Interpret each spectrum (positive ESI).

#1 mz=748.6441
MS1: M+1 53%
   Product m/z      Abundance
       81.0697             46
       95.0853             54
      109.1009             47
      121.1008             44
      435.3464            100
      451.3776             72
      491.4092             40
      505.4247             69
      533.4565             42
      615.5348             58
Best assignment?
The ion is C46H86NO6+. Likely class: Glycerolipids. (p = 1.00). Eluted at 1163 s. Collision energy 30.
Peak formulas, by exact mass: 615.5348: C40H71O4+; 533.4565: C34H61O4+; 505.4247: C32H57O4+; 491.4092: C31H55O4+; 451.3776: C28H51O4+; 435.3464: C27H47O4+; 121.1008: C9H13+; 109.1009: C8H13+; 95.0853: C7H11+; 81.0697: C6H9+

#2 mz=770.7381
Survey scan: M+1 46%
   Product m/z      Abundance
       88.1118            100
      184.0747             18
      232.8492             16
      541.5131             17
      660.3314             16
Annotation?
Unknown. Eluted at 1168 s. Collision energy 30.

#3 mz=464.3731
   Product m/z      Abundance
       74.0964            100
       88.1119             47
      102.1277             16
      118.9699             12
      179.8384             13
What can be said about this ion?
The ion is C28H50NO4+. (p = 0.96). Eluted at 1163 s. Collision energy 30.
Peak formulas, by exact mass: 102.1277: C6H16N+; 88.1119: C5H14N+; 74.0964: C4H12N+

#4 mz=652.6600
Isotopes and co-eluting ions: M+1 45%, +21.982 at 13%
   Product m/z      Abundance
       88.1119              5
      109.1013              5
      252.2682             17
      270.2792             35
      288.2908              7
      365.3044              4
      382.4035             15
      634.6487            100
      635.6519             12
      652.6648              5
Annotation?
C42H86NO3+; most likely C42H85NO3 as [M+H]+. No structure assigned. (p = 0.99). Eluted at 1159 s. Collision energy 30.
Peak formulas, by exact mass: 652.6648: C42H86NO3+ precursor; 634.6487: C42H84NO2+ (loss of H2O); 382.4035: C25H52NO+; 270.2792: C17H36NO+; 252.2682: C17H34N+; 109.1013: C8H13+; 88.1119: C5H14N+

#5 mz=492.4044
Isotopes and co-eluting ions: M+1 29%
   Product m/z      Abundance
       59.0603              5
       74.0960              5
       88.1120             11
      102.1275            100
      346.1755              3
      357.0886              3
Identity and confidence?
Tentative composition C30H54NO4+. (p = 0.65). Eluted at 1173 s. Collision energy 30.
Peak formulas, by exact mass: 102.1275: C6H16N+; 88.1120: C5H14N+; 74.0960: C4H12N+

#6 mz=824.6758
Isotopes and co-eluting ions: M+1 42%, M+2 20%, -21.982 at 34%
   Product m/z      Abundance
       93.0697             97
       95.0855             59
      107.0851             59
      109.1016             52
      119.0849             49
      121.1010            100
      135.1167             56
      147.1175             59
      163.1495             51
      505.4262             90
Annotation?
The ion is C52H90NO6+. (p = 1.00). Eluted at 1168 s. Collision energy 30.
Peak formulas, by exact mass: 505.4262: C35H55NO+•; 135.1167: C10H15+; 121.1010: C9H13+; 119.0849: C9H11+; 109.1016: C8H13+; 107.0851: C8H11+; 95.0855: C7H11+; 93.0697: C7H9+

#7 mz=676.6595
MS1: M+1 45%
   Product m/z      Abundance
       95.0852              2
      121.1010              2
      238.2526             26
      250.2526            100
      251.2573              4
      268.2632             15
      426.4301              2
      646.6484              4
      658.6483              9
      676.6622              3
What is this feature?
The ion is C44H86NO3+. Likely class: Sphingolipids. (p = 1.00). Eluted at 1163 s. Collision energy 30.
Peak formulas, by exact mass: 676.6622: C44H86NO3+ precursor; 658.6483: C44H84NO2+ (loss of H2O); 268.2632: C17H34NO+; 250.2526: C17H32N+; 238.2526: C16H32N+

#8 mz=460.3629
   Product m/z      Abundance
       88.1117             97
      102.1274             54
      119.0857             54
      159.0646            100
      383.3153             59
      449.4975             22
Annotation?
The ion is C25H50NO6+. (p = 0.96). Eluted at 1170 s. Collision energy 30.
Peak formulas, by exact mass: 383.3153: C23H43O4+ (loss of C2H7NO2); 159.0646: C7H11O4+; 119.0857: C9H11+

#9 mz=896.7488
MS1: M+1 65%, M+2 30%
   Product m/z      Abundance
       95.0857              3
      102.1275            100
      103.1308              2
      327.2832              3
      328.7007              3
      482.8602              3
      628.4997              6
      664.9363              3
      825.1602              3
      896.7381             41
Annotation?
No confident match or formula. Eluted at 1167 s. Collision energy 30.

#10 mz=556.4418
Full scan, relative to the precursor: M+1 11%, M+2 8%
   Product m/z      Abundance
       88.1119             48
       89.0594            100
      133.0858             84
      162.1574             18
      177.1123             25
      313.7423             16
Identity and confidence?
The ion is C28H62NO9+. Likely class: Organooxygen compounds. (p = 1.00). Eluted at 1158 s. Collision energy 30.
Peak formulas, by exact mass: 177.1123: C8H17O4+; 133.0858: C6H13O3+; 89.0594: C4H9O2+

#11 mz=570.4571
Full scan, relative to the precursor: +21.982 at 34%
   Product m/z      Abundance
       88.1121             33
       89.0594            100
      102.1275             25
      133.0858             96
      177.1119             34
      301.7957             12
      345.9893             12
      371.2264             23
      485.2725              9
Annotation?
The ion is C29H64NO9+. Likely class: Organooxygen compounds. (p = 0.97). Eluted at 1167 s. Collision energy 30.
Peak formulas, by exact mass: 371.2264: C16H35O9+; 177.1119: C8H17O4+; 133.0858: C6H13O3+; 89.0594: C4H9O2+

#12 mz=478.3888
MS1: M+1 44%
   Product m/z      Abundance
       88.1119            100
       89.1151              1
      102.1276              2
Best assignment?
The ion is C29H52NO4+. (p = 0.94). Eluted at 1168 s. Collision energy 30.
Peak formulas, by exact mass: 88.1119: C5H14N+

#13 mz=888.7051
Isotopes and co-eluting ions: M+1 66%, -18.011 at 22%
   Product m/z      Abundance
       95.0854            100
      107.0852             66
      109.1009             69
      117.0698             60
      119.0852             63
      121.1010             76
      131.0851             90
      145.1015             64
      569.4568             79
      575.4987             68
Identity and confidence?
The ion is C57H94NO6+. Likely class: Glycerolipids. (p = 1.00). Eluted at 1168 s. Collision energy 30.
Peak formulas, by exact mass: 569.4568: C37H61O4+; 145.1015: C11H13+; 131.0851: C10H11+; 121.1010: C9H13+; 119.0852: C9H11+; 117.0698: C9H9+; 109.1009: C8H13+; 107.0852: C8H11+; 95.0854: C7H11+

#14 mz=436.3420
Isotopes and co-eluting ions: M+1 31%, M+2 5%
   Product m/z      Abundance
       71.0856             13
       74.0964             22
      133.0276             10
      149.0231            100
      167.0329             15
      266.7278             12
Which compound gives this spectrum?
The ion is C26H46NO4+. Likely class: Benzene and substituted derivatives. (p = 1.00). Eluted at 1170 s. Collision energy 30.
Peak formulas, by exact mass: 167.0329: C8H7O4+; 149.0231: C8H5O3+; 133.0276: C8H5O2+; 71.0856: C5H11+

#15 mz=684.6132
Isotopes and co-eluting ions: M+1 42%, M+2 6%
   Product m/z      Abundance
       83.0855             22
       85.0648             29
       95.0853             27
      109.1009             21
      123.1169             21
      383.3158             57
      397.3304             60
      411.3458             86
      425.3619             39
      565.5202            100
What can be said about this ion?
The ion is C41H82NO6+. Likely class: Glycerolipids. (p = 0.99). Eluted at 1162 s. Collision energy 30.
Peak formulas, by exact mass: 565.5202: C39H67NO+•; 425.3619: C26H49O4+; 411.3458: C25H47O4+; 397.3304: C24H45O4+; 383.3158: C23H43O4+; 123.1169: C9H15+; 109.1009: C8H13+; 95.0853: C7H11+; 85.0648: C5H9O+; 83.0855: C6H11+

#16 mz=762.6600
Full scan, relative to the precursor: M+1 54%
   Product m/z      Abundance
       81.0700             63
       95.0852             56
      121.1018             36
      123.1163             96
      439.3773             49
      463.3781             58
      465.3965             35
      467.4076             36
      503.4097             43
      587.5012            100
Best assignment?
The ion is C47H88NO6+. Likely class: Glycerolipids. (p = 0.99). Eluted at 1164 s. Collision energy 30.
Peak formulas, by exact mass: 587.5012: C38H67O4+; 503.4097: C32H55O4+; 467.4076: C29H55O4+; 463.3781: C29H51O4+; 439.3773: C27H51O4+; 123.1163: C9H15+; 121.1018: C9H13+; 95.0852: C7H11+; 81.0700: C6H9+

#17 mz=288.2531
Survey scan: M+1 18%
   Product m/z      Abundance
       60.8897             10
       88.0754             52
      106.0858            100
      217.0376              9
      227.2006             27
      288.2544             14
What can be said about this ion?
[M+H]+ of C16H33NO3: Lauryl diethanolamide, CCCCCCCCCCCC(=O)N(CCO)CCO, or an isomer much like it. Likely class: Fatty Acyls. (p = 0.99). Eluted at 1171 s. Collision energy 30.
Peak formulas, by exact mass: 288.2544: C16H34NO3+ precursor; 227.2006: C14H27O2+ (loss of C2H7NO); 106.0858: C4H12NO2+; 88.0754: C4H10NO+
Ranked candidates for C16H33NO3 [M+H]+: Lauryl diethanolamide, CCCCCCCCCCCC(=O)N(CCO)CCO (16%); other (84%)

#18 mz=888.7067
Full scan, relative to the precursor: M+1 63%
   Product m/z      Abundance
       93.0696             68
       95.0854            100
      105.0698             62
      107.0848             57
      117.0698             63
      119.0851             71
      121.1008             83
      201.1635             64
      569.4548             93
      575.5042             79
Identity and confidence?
The ion is C57H94NO6+. Likely class: Glycerolipids. (p = 1.00). Eluted at 1162 s. Collision energy 30.
Peak formulas, by exact mass: 575.5042: C40H65NO+•; 569.4548: C37H61O4+; 201.1635: C15H21+; 121.1008: C9H13+; 119.0851: C9H11+; 117.0698: C9H9+; 107.0848: C8H11+; 105.0698: C8H9+; 95.0854: C7H11+; 93.0696: C7H9+

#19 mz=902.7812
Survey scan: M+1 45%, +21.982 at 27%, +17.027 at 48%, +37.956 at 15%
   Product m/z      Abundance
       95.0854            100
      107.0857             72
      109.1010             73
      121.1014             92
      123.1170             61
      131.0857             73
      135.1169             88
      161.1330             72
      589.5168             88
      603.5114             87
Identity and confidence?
The ion is C56H104NO7+. Likely class: Glycerolipids. (p = 0.91). Eluted at 1168 s. Collision energy 30.
Peak formulas, by exact mass: 589.5168: C38H69O4+; 161.1330: C12H17+; 135.1169: C10H15+; 131.0857: C10H11+; 123.1170: C9H15+; 121.1014: C9H13+; 109.1010: C8H13+; 107.0857: C8H11+; 95.0854: C7H11+

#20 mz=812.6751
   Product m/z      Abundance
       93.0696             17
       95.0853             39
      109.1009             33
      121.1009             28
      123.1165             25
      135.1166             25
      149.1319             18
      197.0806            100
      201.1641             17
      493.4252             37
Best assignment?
Tentative composition C51H90NO6+. Eluted at 1173 s. Collision energy 30.
Peak formulas, by exact mass: 493.4252: C31H57O4+; 201.1641: C15H21+; 197.0806: C10H13O4+; 149.1319: C11H17+; 135.1166: C10H15+; 123.1165: C9H15+; 121.1009: C9H13+; 109.1009: C8H13+; 95.0853: C7H11+; 93.0696: C7H9+

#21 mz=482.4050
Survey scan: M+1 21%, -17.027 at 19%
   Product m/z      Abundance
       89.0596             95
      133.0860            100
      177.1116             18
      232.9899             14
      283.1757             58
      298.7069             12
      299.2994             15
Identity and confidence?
C25H56NO7+; most likely C25H52O7 as [M+NH4]+. No structure assigned. Likely class: Organooxygen compounds. (p = 0.92). Eluted at 1164 s. Collision energy 30.
Ranked candidates for C25H52O7 [M+NH4]+: CCCCCCCCCCCCCOCCOCCOCCOCCOCCOCCO (28%); CCCCCCCCCCCC(C)OCCOCCOCCOCCOCCOCCO (in silico) (6%); other (66%)

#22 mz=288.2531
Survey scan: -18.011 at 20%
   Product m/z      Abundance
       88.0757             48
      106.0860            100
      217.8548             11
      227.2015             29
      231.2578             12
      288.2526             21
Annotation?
[M+H]+ of C16H33NO3: Lauryl diethanolamide, CCCCCCCCCCCC(=O)N(CCO)CCO, or an isomer much like it. Likely class: Fatty Acyls. (p = 0.98). Eluted at 1165 s. Collision energy 30.
Peak formulas, by exact mass: 288.2526: C16H34NO3+ precursor; 106.0860: C4H12NO2+; 88.0757: C4H10NO+
Ranked candidates for C16H33NO3 [M+H]+: Lauryl diethanolamide, CCCCCCCCCCCC(=O)N(CCO)CCO (16%); other (84%)

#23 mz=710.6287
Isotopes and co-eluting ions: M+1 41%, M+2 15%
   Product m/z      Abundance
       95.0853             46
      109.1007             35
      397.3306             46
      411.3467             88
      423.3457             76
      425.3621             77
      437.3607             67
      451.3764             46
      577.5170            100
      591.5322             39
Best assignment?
The ion is C43H84NO6+. (p = 0.99). Eluted at 1167 s. Collision energy 30.
Peak formulas, by exact mass: 591.5322: C38H71O4+; 577.5170: C37H69O4+; 451.3764: C28H51O4+; 437.3607: C27H49O4+; 425.3621: C26H49O4+; 423.3457: C26H47O4+; 411.3467: C25H47O4+; 397.3306: C24H45O4+; 109.1007: C8H13+; 95.0853: C7H11+

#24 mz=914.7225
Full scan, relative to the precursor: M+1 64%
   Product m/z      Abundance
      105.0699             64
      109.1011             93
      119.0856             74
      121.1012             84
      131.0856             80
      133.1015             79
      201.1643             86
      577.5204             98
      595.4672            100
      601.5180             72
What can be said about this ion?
Level 4: C59H96NO6+. Eluted at 1165 s. Collision energy 30.
Peak formulas, by exact mass: 601.5180: C39H69O4+; 577.5204: C40H67NO+•; 133.1015: C10H13+; 131.0856: C10H11+; 121.1012: C9H13+; 119.0856: C9H11+; 109.1011: C8H13+; 105.0699: C8H9+

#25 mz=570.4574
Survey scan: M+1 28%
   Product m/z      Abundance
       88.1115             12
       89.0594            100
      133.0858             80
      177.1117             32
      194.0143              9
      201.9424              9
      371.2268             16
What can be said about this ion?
C29H64NO9+; most likely C29H60O9 as [M+NH4]+. No structure assigned. Likely class: Organooxygen compounds. (p = 0.94). Eluted at 1160 s. Collision energy 30.
Peak formulas, by exact mass: 371.2268: C16H35O9+; 177.1117: C8H17O4+; 133.0858: C6H13O3+; 89.0594: C4H9O2+
Ranked candidates for C29H60O9 [M+NH4]+: CCCCCCCCCCCC(C)OCCOCCOCCOCCOCCOCCOCCOCCO (26%); CCCCCCCCCCCCCOCCOCCOCCOCCOCCOCCOCCOCCO (14%); CCCCCCCCCCC(CC)OCCOCCOCCOCCOCCOCCOCCOCCO (in silico) (4%); CCCCCCC(CCCCCC)OCCOCCOCCOCCOCCOCCOCCOCCO (in silico) (3%); other (53%)

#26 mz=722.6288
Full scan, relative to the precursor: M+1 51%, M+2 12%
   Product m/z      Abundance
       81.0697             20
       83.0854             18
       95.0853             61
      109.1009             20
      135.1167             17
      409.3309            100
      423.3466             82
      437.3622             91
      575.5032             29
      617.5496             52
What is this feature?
Level 3: TG 41:2 | C44H80O6 | [M+NH4]+. Eluted at 1159 s. Collision energy 30.
Peak formulas, by exact mass: 617.5496: C40H73O4+; 575.5032: C37H67O4+; 437.3622: C27H49O4+; 423.3466: C26H47O4+; 409.3309: C25H45O4+; 135.1167: C10H15+; 109.1009: C8H13+; 95.0853: C7H11+; 83.0854: C6H11+; 81.0697: C6H9+

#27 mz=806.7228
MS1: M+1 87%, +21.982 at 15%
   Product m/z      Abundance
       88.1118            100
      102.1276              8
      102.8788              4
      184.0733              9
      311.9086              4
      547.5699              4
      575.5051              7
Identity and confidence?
The ion is C50H96NO6+. Likely class: Glycerolipids. (p = 0.94). Eluted at 1168 s. Collision energy 30.

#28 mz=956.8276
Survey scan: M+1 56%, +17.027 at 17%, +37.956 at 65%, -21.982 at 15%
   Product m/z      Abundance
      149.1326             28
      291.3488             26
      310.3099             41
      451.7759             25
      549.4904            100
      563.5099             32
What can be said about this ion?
Unassigned. Eluted at 1163 s. Collision energy 30.

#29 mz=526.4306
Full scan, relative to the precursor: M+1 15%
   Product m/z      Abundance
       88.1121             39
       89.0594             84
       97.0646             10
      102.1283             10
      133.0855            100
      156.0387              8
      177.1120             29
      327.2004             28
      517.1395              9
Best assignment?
The ion is C27H60NO8+. Likely class: Organooxygen compounds. (p = 0.99). Eluted at 1170 s. Collision energy 30.
Peak formulas, by exact mass: 327.2004: C14H31O8+; 97.0646: C6H9O+

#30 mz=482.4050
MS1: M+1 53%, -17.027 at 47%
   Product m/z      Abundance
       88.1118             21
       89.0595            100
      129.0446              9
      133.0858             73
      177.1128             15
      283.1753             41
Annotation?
The ion is C25H56NO7+. Likely class: Organooxygen compounds. (p = 0.98). Eluted at 1170 s. Collision energy 30.
Peak formulas, by exact mass: 283.1753: C12H27O7+

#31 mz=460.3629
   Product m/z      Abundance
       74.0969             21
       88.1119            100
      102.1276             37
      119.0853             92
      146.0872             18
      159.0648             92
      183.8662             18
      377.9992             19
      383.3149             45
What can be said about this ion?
The ion is C25H50NO6+. (p = 0.96). Eluted at 1160 s. Collision energy 30.
Peak formulas, by exact mass: 383.3149: C23H43O4+ (loss of C2H7NO2); 159.0648: C7H11O4+; 119.0853: C9H11+

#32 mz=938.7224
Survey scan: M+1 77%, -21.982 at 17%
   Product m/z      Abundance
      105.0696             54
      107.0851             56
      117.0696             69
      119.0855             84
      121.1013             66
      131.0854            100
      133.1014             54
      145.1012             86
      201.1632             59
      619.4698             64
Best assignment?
The ion is C61H96NO6+. Likely class: Glycerolipids. (p = 1.00). Eluted at 1160 s. Collision energy 30.
Peak formulas, by exact mass: 619.4698: C41H63O4+; 201.1632: C15H21+; 145.1012: C11H13+; 133.1014: C10H13+; 131.0854: C10H11+; 121.1013: C9H13+; 119.0855: C9H11+; 117.0696: C9H9+; 107.0851: C8H11+; 105.0696: C8H9+

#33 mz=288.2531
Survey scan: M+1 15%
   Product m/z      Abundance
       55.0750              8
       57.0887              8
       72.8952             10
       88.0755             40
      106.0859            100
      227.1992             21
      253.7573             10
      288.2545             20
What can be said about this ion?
[M+H]+ of C16H33NO3: Lauryl diethanolamide, CCCCCCCCCCCC(=O)N(CCO)CCO, or an isomer much like it. Likely class: Fatty Acyls. (p = 0.97). Eluted at 1159 s. Collision energy 30.
Peak formulas, by exact mass: 288.2545: C16H34NO3+ precursor; 227.1992: C14H27O2+ (loss of C2H7NO); 106.0859: C4H12NO2+; 88.0755: C4H10NO+
Ranked candidates for C16H33NO3 [M+H]+: Lauryl diethanolamide, CCCCCCCCCCCC(=O)N(CCO)CCO (16%); other (84%)

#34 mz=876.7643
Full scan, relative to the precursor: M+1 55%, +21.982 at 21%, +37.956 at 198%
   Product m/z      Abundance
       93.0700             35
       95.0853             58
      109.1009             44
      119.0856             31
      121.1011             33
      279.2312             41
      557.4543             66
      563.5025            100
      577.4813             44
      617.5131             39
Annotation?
The ion is C54H102NO7+. Likely class: Glycerolipids. (p = 0.98). Eluted at 1171 s. Collision energy 30.
Peak formulas, by exact mass: 617.5131: C39H69O5+; 577.4813: C36H65O5+; 563.5025: C36H67O4+; 279.2312: C18H31O2+; 121.1011: C9H13+; 119.0856: C9H11+; 109.1009: C8H13+; 95.0853: C7H11+; 93.0700: C7H9+

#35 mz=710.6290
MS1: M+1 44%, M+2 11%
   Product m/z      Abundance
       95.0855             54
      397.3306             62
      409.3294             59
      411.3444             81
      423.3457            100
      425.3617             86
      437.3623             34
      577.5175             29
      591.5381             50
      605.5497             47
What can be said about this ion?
The ion is C43H84NO6+. Likely class: Glycerolipids. (p = 0.99). Eluted at 1173 s. Collision energy 30.
Peak formulas, by exact mass: 605.5497: C39H73O4+; 577.5175: C37H69O4+; 437.3623: C27H49O4+; 425.3617: C26H49O4+; 423.3457: C26H47O4+; 409.3294: C25H45O4+; 397.3306: C24H45O4+; 95.0855: C7H11+

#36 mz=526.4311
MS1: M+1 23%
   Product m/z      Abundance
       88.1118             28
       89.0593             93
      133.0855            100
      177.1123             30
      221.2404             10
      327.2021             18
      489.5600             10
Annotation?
The ion is C27H60NO8+. Likely class: Organooxygen compounds. (p = 0.99). Eluted at 1164 s. Collision energy 30.

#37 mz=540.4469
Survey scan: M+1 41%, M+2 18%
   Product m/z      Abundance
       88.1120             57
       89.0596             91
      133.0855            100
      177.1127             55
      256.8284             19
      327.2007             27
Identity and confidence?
The ion is C28H62NO8+. Likely class: Organooxygen compounds. (p = 0.98). Eluted at 1164 s. Collision energy 30.
Peak formulas, by exact mass: 327.2007: C14H31O8+

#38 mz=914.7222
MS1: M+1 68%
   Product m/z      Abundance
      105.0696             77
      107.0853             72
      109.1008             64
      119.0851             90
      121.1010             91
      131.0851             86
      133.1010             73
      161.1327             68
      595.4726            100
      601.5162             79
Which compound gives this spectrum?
The ion is C59H96NO6+. Likely class: Glycerolipids. (p = 1.00). Eluted at 1171 s. Collision energy 30.
Peak formulas, by exact mass: 601.5162: C39H69O4+; 595.4726: C42H61NO+•; 161.1327: C12H17+; 133.1010: C10H13+; 131.0851: C10H11+; 121.1010: C9H13+; 119.0851: C9H11+; 109.1008: C8H13+; 107.0853: C8H11+; 105.0696: C8H9+

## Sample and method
Organism or sample type: Caenorhabditis elegans
Instrument: Thermo Orbitrap ID-X Tribrid
Genotype: wild type
Medium: NGM plates with OP50, 51 mM NaCl
Time: day 1 adult
Method: positive mode lipidomics, C18
Material: whole worms (day 1 adults)
Sample: sample source: C.Elegans tissue
Dataset: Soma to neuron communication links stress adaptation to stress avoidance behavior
